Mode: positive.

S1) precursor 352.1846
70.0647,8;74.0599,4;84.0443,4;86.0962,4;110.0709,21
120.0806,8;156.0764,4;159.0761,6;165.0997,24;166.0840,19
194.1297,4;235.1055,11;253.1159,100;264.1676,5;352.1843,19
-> C15H27N3NaO5+; most likely C15H27N3O5 as [M+Na]+. No structure assigned. (p = 0.95). Observed at 3.0 min.
Peak formulas, by exact mass: 352.1843 precursor; 264.1676 C12H23N3NaO2+ (C3H4O3 lost); 253.1159 C10H18N2NaO4+ (C5H9NO lost); 235.1055 C10H16N2NaO3+; 166.0840 C7H13NNaO2+; 165.0997 C7H14N2NaO+; 159.0761 C6H11N2O3+; 156.0764 C6H10N3O2+; 120.0806 C8H10N+; 110.0709 C5H8N3+; 74.0599 C3H8NO+; 70.0647 C4H8N+

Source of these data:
Species: Amycolatopsis japonicum
MS platform: Orbitrap ID-X
Preparation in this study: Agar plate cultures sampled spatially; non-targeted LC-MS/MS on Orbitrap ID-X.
Run details: genotype: EDDS gene deletion mutant; setting: agar plate
Title: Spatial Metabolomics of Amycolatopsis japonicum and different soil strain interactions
